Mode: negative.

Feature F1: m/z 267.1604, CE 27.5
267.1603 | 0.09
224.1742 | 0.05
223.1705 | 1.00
Composition C15H23O4-; not identified further. Estimated probability 1.00.
Peak formulas, by exact mass: m/z 223.1705 C14H23O2-; m/z 267.1603 precursor

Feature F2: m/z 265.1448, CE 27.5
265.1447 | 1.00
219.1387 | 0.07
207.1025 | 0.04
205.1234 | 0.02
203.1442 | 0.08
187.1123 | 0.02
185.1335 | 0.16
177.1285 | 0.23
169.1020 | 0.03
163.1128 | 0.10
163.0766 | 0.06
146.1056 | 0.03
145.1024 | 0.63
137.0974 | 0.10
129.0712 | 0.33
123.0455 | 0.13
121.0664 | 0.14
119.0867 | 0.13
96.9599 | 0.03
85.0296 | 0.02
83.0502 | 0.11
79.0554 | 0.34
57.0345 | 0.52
Composition C15H21O4-; not identified further. Class: Prenol lipids. Estimated probability 1.00.
Peak formulas, by exact mass: m/z 57.0345 C3H5O-; m/z 79.0554 C6H7-; m/z 83.0502 C5H7O-; m/z 119.0867 C9H11-; m/z 121.0664 C8H9O-; m/z 123.0455 C7H7O2-; m/z 129.0712 C10H9-; m/z 137.0974 C9H13O-; m/z 145.1024 C11H13-; m/z 163.0766 C10H11O2-; m/z 163.1128 C11H15O-; m/z 169.1020 C13H13-; m/z 177.1285 C12H17O-; m/z 185.1335 C14H17-; m/z 203.1442 C14H19O-; m/z 207.1025 C12H15O3-; m/z 219.1387 C14H19O2-; m/z 265.1447 precursor

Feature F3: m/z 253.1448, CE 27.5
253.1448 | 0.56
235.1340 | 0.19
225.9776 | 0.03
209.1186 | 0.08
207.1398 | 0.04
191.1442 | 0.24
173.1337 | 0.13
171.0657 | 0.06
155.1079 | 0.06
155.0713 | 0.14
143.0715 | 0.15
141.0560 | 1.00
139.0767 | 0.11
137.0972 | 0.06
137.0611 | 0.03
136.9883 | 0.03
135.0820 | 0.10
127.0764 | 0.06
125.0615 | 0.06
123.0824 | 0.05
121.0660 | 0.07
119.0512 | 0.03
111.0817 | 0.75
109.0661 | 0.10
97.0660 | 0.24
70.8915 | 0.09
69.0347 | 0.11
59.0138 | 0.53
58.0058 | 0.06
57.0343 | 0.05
Composition C14H21O4-; not identified further. Estimated probability 1.00.
Peak formulas, by exact mass: m/z 57.0343 C3H5O-; m/z 59.0138 C2H3O2-; m/z 69.0347 C4H5O-; m/z 97.0660 C6H9O-; m/z 109.0661 C7H9O-; m/z 111.0817 C7H11O-; m/z 121.0660 C8H9O-; m/z 123.0824 C8H11O-; m/z 125.0615 C7H9O2-; m/z 127.0764 C7H11O2-; m/z 135.0820 C9H11O-; m/z 137.0972 C9H13O-; m/z 139.0767 C8H11O2-; m/z 141.0560 C7H9O3-; m/z 143.0715 C7H11O3-; m/z 155.0713 C8H11O3-; m/z 155.1079 C9H15O2-; m/z 171.0657 C8H11O4-; m/z 173.1337 C13H17-; m/z 191.1442 C13H19O-; m/z 207.1398 C13H19O2-; m/z 209.1186 C12H17O3-; m/z 235.1340 C14H19O3-; m/z 253.1448 precursor

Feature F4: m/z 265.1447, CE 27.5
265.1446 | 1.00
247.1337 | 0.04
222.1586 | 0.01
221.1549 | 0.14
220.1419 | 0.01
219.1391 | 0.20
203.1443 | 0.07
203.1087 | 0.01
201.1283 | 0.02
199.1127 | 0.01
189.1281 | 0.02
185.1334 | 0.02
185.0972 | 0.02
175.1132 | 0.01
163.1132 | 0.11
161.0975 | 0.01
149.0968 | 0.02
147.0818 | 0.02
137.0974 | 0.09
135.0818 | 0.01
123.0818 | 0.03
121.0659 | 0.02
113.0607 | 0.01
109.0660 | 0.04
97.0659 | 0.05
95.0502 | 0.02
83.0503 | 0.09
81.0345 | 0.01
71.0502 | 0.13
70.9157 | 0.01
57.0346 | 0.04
Composition C15H21O4-; not identified further. Estimated probability 1.00.
Peak formulas, by exact mass: m/z 57.0346 C3H5O-; m/z 71.0502 C4H7O-; m/z 81.0345 C5H5O-; m/z 83.0503 C5H7O-; m/z 95.0502 C6H7O-; m/z 97.0659 C6H9O-; m/z 109.0660 C7H9O-; m/z 113.0607 C6H9O2-; m/z 121.0659 C8H9O-; m/z 123.0818 C8H11O-; m/z 135.0818 C9H11O-; m/z 137.0974 C9H13O-; m/z 147.0818 C10H11O-; m/z 149.0968 C10H13O-; m/z 161.0975 C11H13O-; m/z 163.1132 C11H15O-; m/z 175.1132 C12H15O-; m/z 185.0972 C13H13O-; m/z 185.1334 C14H17-; m/z 189.1281 C13H17O-; m/z 201.1283 C14H17O-; m/z 203.1443 C14H19O-; m/z 219.1391 C14H19O2-; m/z 221.1549 C14H21O2-; m/z 247.1337 C15H19O3-; m/z 265.1446 precursor

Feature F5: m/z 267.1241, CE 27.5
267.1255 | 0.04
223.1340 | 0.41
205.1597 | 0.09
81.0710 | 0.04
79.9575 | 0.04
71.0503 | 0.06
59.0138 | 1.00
Ion C14H19O5-, likely [M-H]- of C14H20O5; structure open. Estimated probability 0.97.
Peak formulas, by exact mass: m/z 59.0138 C2H3O2-; m/z 71.0503 C4H7O-; m/z 223.1340 C13H19O3-; m/z 267.1255 precursor

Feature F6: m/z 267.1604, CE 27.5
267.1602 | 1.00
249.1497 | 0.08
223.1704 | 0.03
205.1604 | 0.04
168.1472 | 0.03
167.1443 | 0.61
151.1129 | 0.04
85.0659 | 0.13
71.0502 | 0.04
Composition C15H23O4-; not identified further. Estimated probability 1.00.
Peak formulas, by exact mass: m/z 71.0502 C4H7O-; m/z 85.0659 C5H9O-; m/z 151.1129 C10H15O-; m/z 167.1443 C11H19O-; m/z 205.1604 C14H21O-; m/z 223.1704 C14H23O2-; m/z 249.1497 C15H21O3-; m/z 267.1602 precursor

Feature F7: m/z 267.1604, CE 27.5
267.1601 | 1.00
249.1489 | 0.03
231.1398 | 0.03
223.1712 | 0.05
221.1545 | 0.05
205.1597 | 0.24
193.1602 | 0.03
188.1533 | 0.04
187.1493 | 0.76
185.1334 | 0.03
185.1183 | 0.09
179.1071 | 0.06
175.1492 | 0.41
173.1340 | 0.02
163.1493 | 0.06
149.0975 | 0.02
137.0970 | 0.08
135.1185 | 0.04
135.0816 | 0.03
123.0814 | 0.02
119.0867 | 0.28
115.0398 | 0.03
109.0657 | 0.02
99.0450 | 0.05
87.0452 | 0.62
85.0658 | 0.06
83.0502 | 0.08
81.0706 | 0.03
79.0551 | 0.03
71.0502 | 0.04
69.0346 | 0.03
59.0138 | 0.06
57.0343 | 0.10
Composition C15H23O4-; not identified further. Class: Prenol lipids. Estimated probability 1.00.
Peak formulas, by exact mass: m/z 57.0343 C3H5O-; m/z 59.0138 C2H3O2-; m/z 69.0346 C4H5O-; m/z 71.0502 C4H7O-; m/z 83.0502 C5H7O-; m/z 85.0658 C5H9O-; m/z 87.0452 C4H7O2-; m/z 99.0450 C5H7O2-; m/z 119.0867 C9H11-; m/z 135.0816 C9H11O-; m/z 135.1185 C10H15-; m/z 137.0970 C9H13O-; m/z 163.1493 C12H19-; m/z 175.1492 C13H19-; m/z 179.1071 C11H15O2-; m/z 185.1183 C10H17O3-; m/z 187.1493 C14H19-; m/z 193.1602 C13H21O-; m/z 205.1597 C14H21O-; m/z 221.1545 C14H21O2-; m/z 223.1712 C14H23O2-; m/z 267.1601 precursor

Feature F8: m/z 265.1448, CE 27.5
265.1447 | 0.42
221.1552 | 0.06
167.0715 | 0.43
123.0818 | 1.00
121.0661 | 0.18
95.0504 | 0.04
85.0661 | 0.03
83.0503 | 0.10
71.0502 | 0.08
Composition C15H21O4-; not identified further. Estimated probability 1.00.
Peak formulas, by exact mass: m/z 71.0502 C4H7O-; m/z 83.0503 C5H7O-; m/z 95.0504 C6H7O-; m/z 121.0661 C8H9O-; m/z 123.0818 C8H11O-; m/z 167.0715 C9H11O3-; m/z 221.1552 C14H21O2-; m/z 265.1447 precursor

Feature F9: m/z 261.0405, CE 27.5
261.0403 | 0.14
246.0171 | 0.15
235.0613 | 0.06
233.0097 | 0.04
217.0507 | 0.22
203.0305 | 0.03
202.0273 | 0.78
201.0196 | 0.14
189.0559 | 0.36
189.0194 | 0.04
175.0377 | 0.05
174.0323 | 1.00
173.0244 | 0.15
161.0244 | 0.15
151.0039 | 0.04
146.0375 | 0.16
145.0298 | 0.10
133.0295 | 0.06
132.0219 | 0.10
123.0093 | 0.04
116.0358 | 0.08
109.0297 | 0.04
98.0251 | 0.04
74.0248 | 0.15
Composition C13H9O6-; not identified further. Estimated probability 1.00.
Peak formulas, by exact mass: m/z 133.0295 C8H5O2-; m/z 145.0298 C9H5O2-; m/z 146.0375 C9H6O2-•; m/z 161.0244 C9H5O3-; m/z 174.0323 C10H6O3-•; m/z 189.0559 C11H9O3-; m/z 202.0273 C11H6O4-•; m/z 217.0507 C12H9O4-; m/z 261.0403 precursor

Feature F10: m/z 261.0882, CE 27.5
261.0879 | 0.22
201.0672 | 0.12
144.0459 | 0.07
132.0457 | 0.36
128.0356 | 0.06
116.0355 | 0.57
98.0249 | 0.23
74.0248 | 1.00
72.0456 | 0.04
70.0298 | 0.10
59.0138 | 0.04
Composition C13H13N2O4-; not identified further. Estimated probability 1.00.
Peak formulas, by exact mass: m/z 59.0138 C2H3O2-; m/z 70.0298 C3H4NO-; m/z 74.0248 C2H4NO2-; m/z 98.0249 C4H4NO2-; m/z 116.0355 C4H6NO3-; m/z 128.0356 C5H6NO3-; m/z 132.0457 C8H6NO-; m/z 144.0459 C9H6NO-; m/z 201.0672 C11H9N2O2-; m/z 261.0879 precursor

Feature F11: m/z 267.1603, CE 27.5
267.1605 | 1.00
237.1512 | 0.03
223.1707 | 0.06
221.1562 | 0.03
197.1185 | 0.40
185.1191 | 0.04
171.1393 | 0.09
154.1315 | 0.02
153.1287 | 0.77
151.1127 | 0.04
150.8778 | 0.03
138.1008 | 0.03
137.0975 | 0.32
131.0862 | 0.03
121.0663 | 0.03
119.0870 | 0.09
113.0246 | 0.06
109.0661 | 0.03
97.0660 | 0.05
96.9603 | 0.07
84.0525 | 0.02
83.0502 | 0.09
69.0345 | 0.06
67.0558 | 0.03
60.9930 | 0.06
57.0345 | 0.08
Composition C15H23O4-; not identified further. Estimated probability 1.00.
Peak formulas, by exact mass: m/z 57.0345 C3H5O-; m/z 60.9930 CHO3-; m/z 69.0345 C4H5O-; m/z 83.0502 C5H7O-; m/z 97.0660 C6H9O-; m/z 109.0661 C7H9O-; m/z 113.0246 C5H5O3-; m/z 119.0870 C9H11-; m/z 121.0663 C8H9O-; m/z 137.0975 C9H13O-; m/z 151.1127 C10H15O-; m/z 153.1287 C10H17O-; m/z 171.1393 C10H19O2-; m/z 185.1191 C10H17O3-; m/z 197.1185 C11H17O3-; m/z 223.1707 C14H23O2-; m/z 267.1605 precursor

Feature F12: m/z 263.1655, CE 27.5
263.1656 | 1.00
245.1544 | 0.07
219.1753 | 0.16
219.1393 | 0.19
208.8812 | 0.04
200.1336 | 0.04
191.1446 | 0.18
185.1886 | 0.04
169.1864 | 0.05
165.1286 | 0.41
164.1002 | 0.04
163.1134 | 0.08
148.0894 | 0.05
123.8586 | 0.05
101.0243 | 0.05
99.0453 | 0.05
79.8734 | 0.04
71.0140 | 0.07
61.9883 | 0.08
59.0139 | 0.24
Composition C16H23O3-; not identified further. Class: Fatty Acyls. Estimated probability 1.00.
Peak formulas, by exact mass: m/z 59.0139 C2H3O2-; m/z 71.0140 C3H3O2-; m/z 99.0453 C5H7O2-; m/z 101.0243 C4H5O3-; m/z 148.0894 C10H12O-•; m/z 163.1134 C11H15O-; m/z 165.1286 C11H17O-; m/z 191.1446 C13H19O-; m/z 219.1393 C14H19O2-; m/z 219.1753 C15H23O-; m/z 245.1544 C16H21O2-; m/z 263.1656 precursor

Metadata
Organism listed for the study: Persicaria chinensis
Acquired on: Q Exactive
Title: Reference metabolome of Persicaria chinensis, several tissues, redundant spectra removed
